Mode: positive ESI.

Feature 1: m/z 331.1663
85.047 | 16 / 90.058 | 22 / 119.072 | 21 / 120.080 | 999 "C8H10N+" / 121.084 | 71 / 129.103 | 12 / 130.110 | 24 / 131.047 | 36 /
140.066 | 32 / 149.060 | 36 / 163.804 | 12 / 166.051 | 25 / 166.086 | 925 "C9H12NO2+" / 166.174 | 11 / 167.091 | 126 / 202.972 | 22 /
223.032 | 12 / 238.014 | 14 / 241.080 | 15 / 249.054 | 16 / 285.174 | 19 / 306.904 | 16 / 329.143 | 14
Result: Composition C18H23N2O4+; not identified further. Class: Carboxylic acids and derivatives. It comes off at 72 s.

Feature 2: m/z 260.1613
83.062 | 43 / 84.044 | 188 "C4H6NO+" / 84.080 | 150 "C5H10N+" / 86.097 | 34 / 93.065 | 29 / 129.038 | 34 / 129.066 | 48 "C5H9N2O2+" / 129.104 | 69 /
132.103 | 40 / 144.072 | 53 / 147.115 | 31 / 192.056 | 35 / 196.145 | 52 / 197.128 | 352 "C10H17N2O2+ (loss of CH5NO2)" / 198.131 | 70 / 215.137 | 36 /
223.051 | 34 / 225.123 | 94 "C11H17N2O3+ (loss of H2O + NH3)" / 226.149 | 46 / 238.870 | 52 / 242.150 | 537 "C11H20N3O3+ (loss of H2O)" / 243.096 | 62 / 243.134 | 999 "C11H19N2O4+ (loss of NH3)" / 244.066 | 27 /
244.134 | 160 / 246.879 | 36 / 254.019 | 62 / 260.163 | 164 "C11H22N3O4+ (precursor)"
Result: Ion C11H22N3O4+, likely [M+H]+ of C11H21N3O4; structure open. Class: Carboxylic acids and derivatives. It comes off at 91 s.

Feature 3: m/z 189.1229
84.954 | 21 / 86.095 | 661 "C5H12N+" / 113.963 | 15 / 127.123 | 28 / 130.968 | 23 / 132.024 | 26 / 132.078 | 34 / 132.101 | 999 "C6H14NO2+ (loss of C2H3NO)" /
133.105 | 37 / 142.971 | 21 / 143.093 | 26 / 143.118 | 847 "C7H15N2O+ (loss of CH2O2)" / 144.121 | 37 / 145.015 | 15 / 164.983 | 24 / 171.115 | 113 /
178.066 | 30 / 179.989 | 33 / 181.966 | 43 / 189.123 | 702 "C8H17N2O3+ (precursor)"
Result: Ion C8H17N2O3+, likely [M+H]+ of C8H16N2O3; structure open. It comes off at 106 s.
Ranked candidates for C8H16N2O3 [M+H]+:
- Gly-Ile, CCC(C)C(NC(=O)CN)C(=O)O 0.15
- Gly-Leu, CC(C)CC(NC(=O)CN)C(=O)O 0.12
- none of these 0.73

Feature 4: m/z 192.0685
98.059 | 183 "C5H8NO+ (loss of C2H6O2S)" / 102.054 | 20 "C4H8NO2+ (loss of C3H6OS)" / 104.052 | 373 "C4H10NS+ (loss of C3H4O3)" / 105.036 | 15 / 105.055 | 12 / 133.031 | 179 "C5H9O2S+ (loss of C2H5NO)" / 134.037 | 18 / 144.066 | 999 "C6H10NO3+ (loss of CH4S)" /
145.068 | 44 / 146.062 | 544 "C6H12NOS+ (loss of CH2O2)" / 147.067 | 17 / 150.057 | 729 "C5H12NO2S+ (loss of C2H2O)" / 151.061 | 36 / 163.029 | 12 / 174.059 | 211 / 192.069 | 249 "C7H14NO3S+ (precursor)"
Result: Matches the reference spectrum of N-acetyl-dl-methionine. Formula C7H13NO3S, ion [M+H]+, structure CSCCC(NC(C)=O)C(=O)O. It comes off at 133 s.

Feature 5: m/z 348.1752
84.043 | 57 / 86.096 | 116 "C5H12N+" / 102.056 | 149 / 105.069 | 46 "C8H9+" / 110.074 | 70 / 115.057 | 52 / 126.054 | 96 "C6H8NO2+" / 127.056 | 46 /
132.101 | 288 "C6H14NO2+" / 136.079 | 48 / 144.066 | 110 "C6H10NO3+" / 171.076 | 226 "C7H11N2O3+" / 178.095 | 46 / 189.087 | 947 "C7H13N2O4+" / 199.075 | 84 "C13H11O2+" / 217.081 | 999 "C8H13N2O5+" /
218.091 | 139 "C11H12N3O2+" / 229.116 | 107 / 243.133 | 121 "C11H19N2O4+" / 244.131 | 57 / 248.133 | 44 / 261.145 | 50 "C11H21N2O5+ (loss of C3H5NO2)" / 294.146 | 45 / 305.971 | 56 /
329.148 | 45 / 330.170 | 116 / 343.927 | 44 / 348.172 | 208 "C14H26N3O7+ (precursor)"
Result: Ion C14H26N3O7+, likely [M+H]+ of C14H25N3O7; structure open. It comes off at 137 s.

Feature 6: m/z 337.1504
87.055 | 78 "C3H7N2O+" / 102.054 | 54 "C4H8NO2+" / 115.050 | 294 "C4H7N2O2+" / 116.053 | 42 / 120.080 | 723 "C8H10N+" / 121.084 | 90 / 127.049 | 156 "C5H7N2O2+" / 144.079 | 46 /
166.086 | 999 "C9H12NO2+" / 167.089 | 204 / 172.071 | 308 "C6H10N3O3+" / 177.100 | 196 / 178.110 | 48 / 182.076 | 40 / 223.107 | 728 "C11H15N2O3+" / 224.110 | 129 /
244.167 | 36 / 262.112 | 39 / 280.133 | 50 / 290.107 | 57 / 291.074 | 109 / 291.146 | 67 / 316.835 | 34 / 318.115 | 42 /
319.143 | 147 / 324.132 | 34 / 330.043 | 38 / 337.149 | 211 "C15H21N4O5+ (precursor)"
Result: Ion C15H21N4O5+, likely [M+H]+ of C15H20N4O5; structure open. It comes off at 138 s.
Ranked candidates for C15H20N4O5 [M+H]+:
- NCC(=O)NCC(=O)NCC(=O)NC(Cc1ccccc1)C(=O)O (in silico) 0.20
- none of these 0.80

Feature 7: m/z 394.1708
87.056 | 75 / 116.051 | 75 / 120.080 | 913 "C8H10N+" / 121.085 | 234 / 127.049 | 115 "C5H7N2O2+" / 129.105 | 127 / 140.004 | 125 / 144.077 | 86 "C5H10N3O2+" /
154.060 | 157 "C6H8N3O2+" / 166.086 | 999 "C9H12NO2+" / 172.071 | 201 "C6H10N3O3+" / 177.101 | 249 / 178.102 | 102 / 184.072 | 121 "C7H10N3O3+" / 201.101 | 167 / 217.091 | 77 /
219.157 | 100 / 223.109 | 592 "C14H13N3+•" / 229.048 | 96 "C13H9O4+" / 229.092 | 776 "C8H13N4O4+" / 280.130 | 295 / 319.140 | 134 "C15H19N4O4+ (loss of C2H5NO2)" / 337.155 | 119 / 348.163 | 272 /
349.171 | 92 / 376.165 | 280 / 378.198 | 88 / 394.171 | 633 "C17H24N5O6+ (precursor)"
Result: Ion C17H24N5O6+, likely [M+H]+ of C17H23N5O6; structure open. It comes off at 140 s.
Ranked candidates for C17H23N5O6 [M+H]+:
- NCC(=O)NCC(=O)NCC(=O)NCC(=O)NC(Cc1ccccc1)C(=O)O (in silico) 0.22
- none of these 0.78

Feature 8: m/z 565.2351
100.076 | 265 "C5H10NO+" / 128.069 | 55 / 136.074 | 36 / 142.085 | 248 "C7H12NO2+" / 143.090 | 33 / 145.096 | 56 "C6H13N2O2+" / 159.110 | 154 / 163.107 | 110 "C6H15N2O3+" /
185.090 | 40 / 186.074 | 36 / 203.100 | 38 / 205.117 | 534 "C8H17N2O4+" / 206.122 | 98 / 231.093 | 41 / 255.099 | 81 "C14H13N3O2+•" / 266.089 | 32 /
273.113 | 75 "C17H13N4+" / 315.120 | 105 "C13H19N2O7+" / 319.114 | 53 "C12H19N2O8+" / 332.149 | 37 / 333.128 | 79 "C13H21N2O8+" / 519.230 | 124 "C21H35N4O11+ (loss of CH2O2)" / 523.226 | 63 "C20H35N4O12+ (loss of C2H2O)" / 547.231 | 149 /
548.229 | 61 / 562.241 | 63 / 563.241 | 36 / 565.238 | 999 "C22H37N4O13+ (precursor)"
Result: Formula C22H36N4O13, ion [M+H]+. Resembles Aerobactin (CC(=O)N(O)CCCCC(NC(=O)CC(O)(CC(=O)NC(CCCCN(O)C(C)=O)C(=O)O)C(=O)O)C(=O)O) but not peak for peak; possibly an isomer. It comes off at 150 s.

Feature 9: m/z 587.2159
130.046 | 37 "C3H9NNaO3+" / 159.077 | 49 "C9H12NaO+" / 181.096 | 70 "C9H13N2O2+" / 183.043 | 62 "C12H7O2+" / 197.126 | 48 "C8H18N2NaO2+" / 205.117 | 61 "C8H17N2O4+" / 215.134 | 36 / 217.124 | 41 /
227.099 | 240 / 230.076 | 47 "C8H12N3O5+" / 251.100 | 59 "C10H16N2NaO4+" / 270.121 | 38 "C13H17N3NaO2+" / 311.125 | 48 / 337.091 | 43 "C16H17O8+" / 341.093 | 86 / 347.717 | 35 /
365.095 | 82 "C14H18N2NaO8+" / 383.053 | 44 "C9H16N2NaO13+" / 383.106 | 541 / 384.110 | 122 / 406.201 | 47 / 484.184 | 38 / 509.115 | 41 / 565.230 | 84 /
566.241 | 46 / 584.206 | 44 / 585.294 | 95 / 587.214 | 999 "C22H36N4NaO13+ (precursor)"
Result: Best structure, with high confidence: Aerobactin, CC(=O)N(O)CCCCC(NC(=O)CC(O)(CC(=O)NC(CCCCN(O)C(C)=O)C(=O)O)C(=O)O)C(=O)O (C22H36N4O13, [M+Na]+). It comes off at 153 s.
Ranked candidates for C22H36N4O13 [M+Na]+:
- Aerobactin, CC(=O)N(O)CCCCC(NC(=O)CC(O)(CC(=O)NC(CCCCN(O)C(C)=O)C(=O)O)C(=O)O)C(=O)O 1.00
- none of these 0.00

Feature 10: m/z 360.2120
84.081 | 118 "C5H10N+" / 86.097 | 368 "C5H12N+" / 102.054 | 327 "C4H8NO2+" / 116.072 | 184 / 118.086 | 429 "C5H12NO2+" / 129.101 | 146 / 170.118 | 101 "C9H16NO2+" / 182.135 | 129 /
183.111 | 207 / 197.126 | 317 / 201.123 | 110 "C9H17N2O3+" / 215.139 | 999 "C10H19N2O3+" / 216.142 | 160 / 217.086 | 97 "C13H13O3+" / 225.119 | 180 / 227.081 | 125 /
228.092 | 110 / 228.138 | 95 "C15H18NO+" / 229.117 | 118 "C10H17N2O4+" / 243.132 | 355 "C11H19N2O4+" / 250.120 | 99 / 324.208 | 95 / 326.178 | 139 / 341.217 | 363 /
342.205 | 148 / 343.202 | 108 / 358.196 | 106 / 360.213 | 213 "C16H30N3O6+ (precursor)"
Result: Ion C16H30N3O6+, likely [M+H]+ of C16H29N3O6; structure open. It comes off at 155 s.
Ranked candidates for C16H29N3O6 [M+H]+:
- Glu-Leu-Val, CC(C)CC(NC(=O)C(N)CCC(=O)O)C(=O)NC(C(=O)O)C(C)C 0.07
- Glu-Ile-Val, CCC(C)C(NC(=O)C(N)CCC(=O)O)C(=O)NC(C(=O)O)C(C)C 0.06
- none of these 0.87

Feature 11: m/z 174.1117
86.096 | 495 "C5H12N+ (loss of C3H4O3)" / 87.094 | 17 / 99.965 | 13 / 128.107 | 999 "C7H14NO+ (loss of CH2O2)" / 129.111 | 42 / 132.101 | 230 "C6H14NO2+ (loss of C2H2O)" / 156.102 | 110 "C8H14NO2+ (loss of H2O)" / 174.112 | 171 "C8H16NO3+ (precursor)"
Result: Putatively N-acetyl-l-leucine (C8H15NO3, [M+H]+): N(C(C)=O)C(CC(C)C)C(=O)O The isomer N-Acetyl-D-allo-isoleucine (CCC(C)C(NC(C)=O)C(=O)O) fits about as well. It comes off at 161 s.

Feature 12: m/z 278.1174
154.064 | 13 / 156.079 | 11 / 166.065 | 13 / 167.072 | 117 "C12H9N+•" / 168.075 | 16 / 183.068 | 135 "C12H9NO+•" / 184.075 | 999 "C12H10NO+ (loss of C6H6O)" / 185.079 | 119 /
278.117 | 527 "C18H16NO2+ (precursor)"
Result: Ion C18H16NO2+; neutral C18H15NO2, RDBE 12; structure open. It comes off at 165 s.

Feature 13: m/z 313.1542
84.081 | 74 "C5H10N+" / 86.097 | 147 / 103.053 | 37 / 120.081 | 999 "C8H10N+" / 131.050 | 41 / 147.115 | 32 / 157.135 | 111 / 158.061 | 37 /
159.097 | 49 / 166.058 | 86 / 171.077 | 37 / 176.117 | 38 / 186.128 | 32 / 195.072 | 42 / 197.100 | 32 / 199.054 | 34 /
207.122 | 38 / 218.871 | 38 / 226.116 | 44 / 231.113 | 33 / 231.991 | 37 / 246.010 | 33 / 266.166 | 34 / 284.085 | 32 /
285.163 | 34 / 296.157 | 41 / 305.175 | 40 / 311.131 | 80
Result: Ion C18H21N2O3+, likely [M+H]+ of C18H20N2O3; structure open. It comes off at 187 s.
Ranked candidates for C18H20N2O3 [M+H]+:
- Phe-Phe, NC(Cc1ccccc1)C(=O)NC(Cc1ccccc1)C(=O)O 0.35
- Cc1ccc(NC(=O)NC(Cc2ccccc2)C(=O)O)cc1C 0.03
- none of these 0.62

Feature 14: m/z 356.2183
84.046 | 52 / 86.096 | 636 "C5H12N+" / 111.077 | 13 / 118.082 | 22 / 120.079 | 25 / 121.090 | 14 / 122.040 | 12 / 130.065 | 19 /
132.102 | 999 "C6H14NO2+" / 133.104 | 71 / 141.065 | 35 / 147.086 | 15 / 197.128 | 325 "C10H17N2O2+" / 198.131 | 39 / 199.144 | 23 / 199.181 | 48 "C11H23N2O+" /
207.113 | 14 / 225.123 | 188 "C11H17N2O3+" / 227.178 | 34 / 229.154 | 19 / 237.080 | 15 / 245.181 | 26 / 254.116 | 14 / 309.054 | 20 /
331.685 | 14 / 338.205 | 19 / 345.073 | 17 / 356.216 | 65 "C17H30N3O5+ (precursor)"
Result: Composition C17H30N3O5+; not identified further. It comes off at 204 s.

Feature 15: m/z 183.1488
85.062 | 21 / 97.966 | 15 / 113.960 | 17 / 144.997 | 15 / 155.053 | 11 / 155.869 | 11 / 156.138 | 999 "C9H18NO+ (loss of HCN)" / 157.141 | 105 /
183.149 | 509 "C10H19N2O+ (precursor)"
Result: Ion C10H19N2O+, likely [M+H]+ of C10H18N2O; structure open. It comes off at 209 s.

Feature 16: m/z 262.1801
104.047 | 25 / 117.070 | 18 "C9H9+" / 133.051 | 18 / 145.088 | 21 / 148.073 | 17 / 158.095 | 20 "C11H12N+" / 171.117 | 18 "C13H15+ (loss of C3H9NO2)" / 172.111 | 16 /
173.081 | 16 / 189.128 | 22 / 200.105 | 16 / 200.146 | 16 / 201.118 | 21 / 214.117 | 87 / 215.150 | 16 / 229.146 | 328 "C15H19NO+•" /
230.148 | 36 / 244.168 | 428 "C16H22NO+ (loss of H2O)" / 245.172 | 76 / 262.180 | 999 "C16H24NO2+ (precursor)"
Result: Ion C16H24NO2+, likely [M+H]+ of C16H23NO2; structure open. It comes off at 343 s.

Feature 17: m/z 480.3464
86.095 | 43 "C5H12N+" / 87.099 | 15 / 104.107 | 234 "C5H14NO+" / 105.112 | 14 / 123.079 | 10 / 124.999 | 104 "C2H6O4P+" / 132.829 | 7 / 137.136 | 9 /
166.062 | 7 / 168.061 | 8 / 177.113 | 12 / 181.026 | 31 "C5H10O5P+" / 184.072 | 204 "C5H15NO4P+" / 185.079 | 7 / 240.100 | 44 / 241.100 | 9 /
309.315 | 8 / 310.307 | 28 / 326.365 | 9 / 339.287 | 25 "C21H39O3+" / 359.213 | 8 / 419.246 | 9 / 449.158 | 7 / 462.291 | 10 /
478.279 | 16 / 478.381 | 17 / 478.792 | 7 / 480.345 | 999 "C24H51NO6P+ (precursor)"
Result: Ion C24H51NO6P+, likely [M+H]+ of C24H50NO6P; structure open. It comes off at 369 s.

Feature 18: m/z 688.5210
85.102 | 12 "C6H13+" / 87.043 | 12 "C4H7O2+" / 89.059 | 179 "C4H9O2+" / 90.060 | 8 / 91.074 | 9 "C4H11O2+" / 97.102 | 10 "C7H13+" / 99.114 | 20 / 117.090 | 8 /
131.070 | 13 "C6H11O3+" / 133.086 | 181 "C6H13O3+" / 134.088 | 9 / 144.078 | 9 / 169.193 | 11 / 177.112 | 82 / 178.116 | 10 / 213.224 | 8 /
221.140 | 15 / 257.247 | 31 "C16H33O2+" / 258.247 | 9 / 265.166 | 17 / 301.272 | 21 "C18H37O3+" / 503.303 | 24 "C22H47O12+" / 627.476 | 12 / 671.496 | 171 /
672.498 | 66 / 673.506 | 8 / 685.415 | 8 / 688.521 | 999 "C34H74NO12+ (precursor)"
Result: Ion C34H74NO12+, likely [M+NH4]+ of C34H70O12; structure open. It comes off at 396 s.
Ranked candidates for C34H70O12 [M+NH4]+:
- CCCCCCCCCCCCOCCOCCOCCOCCOCCOCCOCCOCCOCCOCCOCCO 0.48
- none of these 0.52

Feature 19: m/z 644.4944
85.100 | 48 / 87.041 | 23 / 89.059 | 148 "C4H9O2+" / 90.064 | 13 / 99.118 | 39 / 117.088 | 22 / 133.085 | 180 "C6H13O3+" / 134.091 | 13 /
157.100 | 15 / 169.194 | 34 "C12H25+" / 177.113 | 88 / 178.115 | 20 / 213.221 | 16 "C14H29O+" / 221.141 | 30 "C13H19NO2+•" / 257.251 | 21 / 258.254 | 10 /
309.186 | 12 "C21H25O2+" / 355.219 | 13 / 405.302 | 16 / 459.282 | 14 / 583.444 | 16 / 627.469 | 209 "C32H67O11+ (loss of NH3)" / 628.463 | 61 "C31H66NO11+ (loss of CH4)" / 629.483 | 14 /
641.391 | 19 / 642.383 | 12 / 642.478 | 18 / 644.496 | 999 "C32H70NO11+ (precursor)"
Result: Composition C32H70NO11+; not identified further. It comes off at 398 s.

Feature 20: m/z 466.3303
85.101 | 16 / 98.982 | 15 / 133.084 | 13 / 142.025 | 15 / 149.135 | 8 / 155.009 | 49 "C3H8O5P+" / 198.052 | 11 / 205.193 | 15 /
283.176 | 13 / 284.183 | 7 / 294.316 | 539 "C20H40N+" / 295.318 | 93 / 296.327 | 18 / 312.327 | 175 "C20H42NO+" / 313.330 | 19 / 346.242 | 9 /
392.296 | 33 / 407.239 | 14 / 408.239 | 9 / 423.289 | 34 / 424.298 | 8 / 425.300 | 13 / 448.319 | 81 "C23H47NO5P+ (loss of H2O)" / 449.328 | 15 /
450.326 | 11 / 463.306 | 36 / 464.307 | 27 / 466.329 | 999 "C23H49NO6P+ (precursor)"
Result: Ion C23H49NO6P+, likely [M+H]+ of C23H48NO6P; structure open. Class: Glycerophospholipids. It comes off at 398 s.
Ranked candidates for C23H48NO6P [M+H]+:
- CCCCCCCCC=CCCCCCCCCNCCOP(=O)(O)OCC(O)CO (in silico) 0.09
- none of these 0.91

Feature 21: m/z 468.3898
79.054 | 41 "C6H7+" / 85.100 | 88 / 89.059 | 172 / 95.084 | 59 "C7H11+" / 107.069 | 50 / 111.116 | 30 / 113.131 | 59 "C8H17+" / 133.085 | 187 /
146.184 | 30 / 155.012 | 56 / 177.111 | 167 / 189.133 | 30 / 199.824 | 31 / 205.195 | 56 "C15H25+" / 221.143 | 35 / 223.206 | 34 /
231.209 | 140 "C17H27+" / 257.248 | 84 "C16H33O2+" / 283.174 | 194 "C12H27O7+" / 294.315 | 378 / 295.326 | 91 / 312.328 | 163 / 407.240 | 48 / 448.326 | 41 /
451.363 | 999 "C24H51O7+ (loss of NH3)" / 452.367 | 311 / 466.329 | 424 / 468.390 | 236 "C24H54NO7+ (precursor)"
Result: Ion C24H54NO7+, likely [M+NH4]+ of C24H50O7; structure open. It comes off at 403 s.
Ranked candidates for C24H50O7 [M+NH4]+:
- Hexaethylene glycol monododecyl ether, CCCCCCCCCCCCOCCOCCOCCOCCOCCOCCO 0.50
- none of these 0.50

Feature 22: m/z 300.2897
81.070 | 12 "C6H9+" / 83.084 | 10 "C6H11+" / 85.101 | 9 "C6H13+" / 95.083 | 13 / 97.099 | 10 / 113.130 | 10 / 125.133 | 27 "C9H17+" / 139.112 | 13 "C9H15O+" /
145.099 | 15 / 195.116 | 11 / 221.223 | 10 / 231.142 | 11 / 239.240 | 52 / 240.229 | 11 / 258.212 | 11 / 258.279 | 12 "C16H36NO+ (loss of C2H2O)" /
259.999 | 10 / 263.230 | 10 / 282.136 | 9 / 282.280 | 57 "C18H36NO+ (loss of H2O)" / 283.171 | 21 / 283.261 | 143 "C18H35O2+ (loss of NH3)" / 284.263 | 28 / 284.291 | 11 /
298.031 | 15 / 298.232 | 11 / 298.310 | 19 / 300.289 | 999 "C18H38NO2+ (precursor)"
Result: Ion C18H38NO2+, likely [M+H]+ of C18H37NO2; structure open. It comes off at 410 s.
Ranked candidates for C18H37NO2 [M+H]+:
- Palmitoylethanolamide, CCCCCCCCCCCCCCCC(=O)NCCO 0.07
- none of these 0.93

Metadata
Organism: Homo sapiens
Instrument: maXis impact HD
Study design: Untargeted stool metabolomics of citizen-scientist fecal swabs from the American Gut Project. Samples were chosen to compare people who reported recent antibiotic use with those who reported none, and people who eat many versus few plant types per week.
Material: stool (fecal swab)
Method: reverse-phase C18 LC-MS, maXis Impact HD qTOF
Extract: 90% ethanol-water
Data set: American Gut Phase 1 - Metabolomics
MassIVE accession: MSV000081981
